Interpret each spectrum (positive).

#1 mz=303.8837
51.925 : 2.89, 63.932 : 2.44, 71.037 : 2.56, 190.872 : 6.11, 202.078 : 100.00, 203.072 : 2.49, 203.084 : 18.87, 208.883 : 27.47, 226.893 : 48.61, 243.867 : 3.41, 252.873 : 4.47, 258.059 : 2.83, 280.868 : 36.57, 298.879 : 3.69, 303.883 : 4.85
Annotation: Unassigned. Retention 154 s.

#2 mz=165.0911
43.018 : 7.42 (C2H3O+), 46.906 : 5.62, 59.049 : 6.02 (C3H7O+), 62.950 : 6.27, 93.070 : 9.19 (C7H9+), 95.060 : 5.95, 105.070 : 8.67 (C8H9+), 109.065 : 7.43 (C7H9O+), 109.101 : 10.16 (C8H13+), 119.086 : 12.89 (C9H11+), 121.101 : 6.55 (C9H13+), 123.080 : 30.66, 133.938 : 6.07, 137.096 : 17.25 (C9H13O+), 141.971 : 7.26, 141.978 : 10.03, 147.080 : 28.88 (C10H11O+), 165.091 : 100.00 (C10H13O2+ (precursor))
Annotation: Composition C10H13O2+; not identified further. Retention 260 s.

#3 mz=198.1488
69.070 : 14.86 (C5H9+), 76.019 : 3.63, 81.070 : 6.47 (C6H9+), 83.085 : 6.94 (C6H11+), 86.060 : 4.87 (C4H8NO+), 93.070 : 7.82 (C7H9+), 95.086 : 6.96 (C7H11+), 97.065 : 4.13 (C6H9O+), 100.076 : 4.55 (C5H10NO+), 107.086 : 5.82 (C8H11+), 111.117 : 6.52 (C8H15+), 112.976 : 9.49, 135.117 : 31.64 (C10H15+), 152.143 : 25.93 (C10H18N+), 153.127 : 15.44 (C10H17O+), 156.110 : 3.76, 170.154 : 13.22 (C10H20NO+), 174.977 : 5.34, 180.111 : 5.58, 180.138 : 4.61 (C11H18NO+), 181.123 : 3.87 (C11H17O2+), 198.149 : 100.00 (C11H20NO2+ (precursor))
Annotation: Composition C11H20NO2+; not identified further. Retention 320 s.

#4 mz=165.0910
42.950 : 5.73, 43.018 : 6.57 (C2H3O+), 67.938 : 6.48, 76.910 : 6.16, 95.086 : 10.24 (C7H11+), 107.085 : 7.06 (C8H11+), 109.101 : 13.43 (C8H13+), 119.085 : 37.84 (C9H11+), 121.101 : 8.65 (C9H13+), 123.080 : 45.73, 123.117 : 7.82, 136.178 : 5.58, 137.096 : 16.38 (C9H13O+), 141.979 : 6.32, 147.080 : 25.44 (C10H11O+), 147.117 : 5.67, 165.091 : 100.00 (C10H13O2+ (precursor))
Annotation: Composition C10H13O2+; not identified further. Retention 407 s.

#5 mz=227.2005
69.070 : 50.10 (C5H9+), 81.070 : 15.89 (C6H9+), 83.085 : 29.10 (C6H11+), 85.065 : 21.09 (C5H9O+), 95.085 : 73.68 (C7H11+), 99.080 : 17.82 (C6H11O+), 107.085 : 24.12 (C8H11+), 109.101 : 63.53 (C8H13+), 111.117 : 11.04 (C8H15+), 121.101 : 55.32 (C9H13+), 123.080 : 25.98, 123.117 : 39.72 (C9H15+), 135.117 : 39.48, 139.112 : 11.46 (C9H15O+), 149.096 : 10.17, 149.133 : 46.04 (C11H17+), 151.148 : 93.02 (C11H19+), 169.086 : 16.88, 191.180 : 100.00 (C14H23+), 202.078 : 84.86, 203.083 : 14.86, 227.201 : 36.40 (C14H27O2+ (precursor))
Annotation: Likely formula C14H26O2 ([M+H]+, ion C14H27O2+). Retention 543 s.

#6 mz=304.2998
58.065 : 4.34 (C3H8N+), 91.054 : 17.48 (C7H7+), 202.078 : 4.38, 203.082 : 0.61, 212.237 : 15.14 (C14H30N+), 304.300 : 100.00 (C21H38N+ (precursor))
Annotation: Composition C21H38N+; not identified further. Class: Benzene and substituted derivatives. Retention 562 s.

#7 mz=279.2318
69.070 : 8.36 (C5H9+), 95.085 : 5.85 (C7H11+), 109.101 : 14.53 (C8H13+), 111.080 : 6.29 (C7H11O+), 121.101 : 7.97 (C9H13+), 123.117 : 4.90 (C9H15+), 135.117 : 5.24 (C10H15+), 137.096 : 38.48 (C9H13O+), 139.112 : 9.59 (C9H15O+), 149.132 : 9.73 (C11H17+), 151.112 : 7.23 (C10H15O+), 151.148 : 3.81 (C11H19+), 163.112 : 4.25 (C11H15O+), 177.127 : 5.42 (C12H17O+), 193.159 : 7.28 (C13H21O+), 202.078 : 31.57, 203.084 : 5.88, 203.179 : 5.56 (C15H23+), 219.174 : 14.01 (C15H23O+), 243.211 : 5.30 (C18H27+), 261.221 : 11.08 (C18H29O+), 279.232 : 100.00 (C18H31O2+ (precursor))
Annotation: Composition C18H31O2+; not identified further. Retention 584 s.

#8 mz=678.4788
89.060 : 15.41 (C4H9O2+), 99.044 : 3.26, 133.086 : 15.12 (C6H13O3+), 147.081 : 4.61 (C10H11O+), 177.112 : 4.63 (C8H17O4+), 202.078 : 100.00, 203.081 : 17.43, 247.205 : 3.23, 291.232 : 4.06 (C19H31O2+), 401.462 : 3.23, 605.045 : 4.16, 661.458 : 5.05, 678.481 : 6.66 (C35H68NO11+ (precursor))
Annotation: Likely formula C35H64O11 ([M+NH4]+, ion C35H68NO11+). Retention 622 s.
Structure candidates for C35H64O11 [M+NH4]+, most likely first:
  CCCCCCCCCc1ccc(OCCOCCOCCOCCOCCOCCOCCOCCOCCOCCO)cc1 17%
  CCCCCCC(C)(C)c1ccc(OCCOCCOCCOCCOCCOCCOCCOCCOCCOCCO)cc1 4%
  other 79%

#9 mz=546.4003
59.038 : 2.94, 71.086 : 4.65 (C5H11+), 85.101 : 4.93 (C6H13+), 89.060 : 13.54, 97.065 : 3.40, 121.065 : 3.53, 123.081 : 3.43, 133.086 : 12.22, 140.109 : 2.59, 155.873 : 2.82, 165.090 : 3.45, 202.078 : 100.00, 203.081 : 16.31, 214.169 : 2.78, 291.232 : 6.76 (C19H31O2+), 403.230 : 3.83, 448.324 : 3.07, 529.373 : 9.05 (C29H53O8+)
Annotation: Likely formula C29H52O8 ([M+NH4]+, ion C29H56NO8+). Retention 626 s.
Structure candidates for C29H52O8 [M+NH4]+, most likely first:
  CCCCCCC(C)(C)c1ccc(OCCOCCOCCOCCOCCOCCOCCO)cc1 10%
  CCCCCCCCCc1ccc(OCCOCCOCCOCCOCCOCCOCCO)cc1 10%
  other 80%

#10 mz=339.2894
69.070 : 23.60 (C5H9+), 83.085 : 18.33 (C6H11+), 95.085 : 28.17 (C7H11+), 97.101 : 15.76 (C7H13+), 109.101 : 62.60 (C8H13+), 111.080 : 15.42 (C7H11O+), 111.117 : 14.28 (C8H15+), 121.101 : 17.08 (C9H13+), 123.117 : 37.04 (C9H15+), 137.096 : 20.67 (C9H13O+), 137.133 : 15.27 (C10H17+), 149.132 : 23.52 (C11H17+), 151.148 : 39.79 (C11H19+), 163.148 : 17.02 (C12H19+), 179.143 : 11.23 (C12H19O+), 191.179 : 16.39 (C14H23+), 202.078 : 48.44, 209.078 : 10.71, 275.273 : 9.63 (C20H35+), 303.269 : 19.76 (C21H35O+), 321.279 : 100.00 (C21H37O2+), 339.289 : 24.07 (C21H39O3+ (precursor))
Annotation: Composition C21H39O3+; not identified further. Retention 631 s.

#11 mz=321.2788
69.070 : 10.22 (C5H9+), 83.086 : 5.04 (C6H11+), 95.086 : 8.44 (C7H11+), 109.101 : 17.41 (C8H13+), 111.081 : 4.46 (C7H11O+), 111.117 : 4.58 (C8H15+), 121.101 : 10.43 (C9H13+), 123.117 : 9.45 (C9H15+), 137.096 : 31.47 (C9H13O+), 137.133 : 4.61 (C10H17+), 139.112 : 9.06 (C9H15O+), 149.133 : 8.44 (C11H17+), 151.112 : 7.98 (C10H15O+), 151.148 : 4.51 (C11H19+), 163.148 : 6.67 (C12H19+), 177.128 : 5.59 (C12H17O+), 179.143 : 6.38 (C12H19O+), 193.159 : 4.57 (C13H21O+), 202.078 : 30.52, 235.205 : 5.53 (C16H27O+), 303.268 : 10.09 (C21H35O+), 321.279 : 100.00 (C21H37O2+ (precursor))
Annotation: Composition C21H37O2+; not identified further. Retention 631 s.

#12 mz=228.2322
67.054 : 7.67 (C5H7+), 69.070 : 7.86 (C5H9+), 81.070 : 14.75 (C6H9+), 83.085 : 19.81 (C6H11+), 88.076 : 3.74 (C4H10NO+), 95.085 : 41.97 (C7H11+), 97.065 : 4.83 (C6H9O+), 97.101 : 12.55 (C7H13+), 109.101 : 27.00 (C8H13+), 111.080 : 6.55 (C7H11O+), 119.085 : 5.08, 121.101 : 3.56 (C9H13+), 123.117 : 3.37 (C9H15+), 133.101 : 6.56, 147.117 : 3.50, 151.148 : 7.71 (C11H19+), 175.148 : 37.26, 193.159 : 26.10, 202.078 : 31.74, 203.083 : 4.30, 211.169 : 11.57, 228.232 : 100.00 (C14H30NO+ (precursor))
Annotation: Composition C14H30NO+; not identified further. Retention 631 s.

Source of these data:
Acquired on: Orbitrap Exploris 480
Preparation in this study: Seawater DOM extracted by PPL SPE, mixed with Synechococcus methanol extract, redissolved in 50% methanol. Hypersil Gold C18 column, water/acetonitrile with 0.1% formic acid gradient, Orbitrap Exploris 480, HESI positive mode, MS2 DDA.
This injection: method: Pos mode, MS2, Orbitrap Exploris 480, C18; run type: pooled QC
Study: DOM Interlab Ring Trial LCMS - Lab 26
Keywords: LCMS, DOM, Algal, Interlab
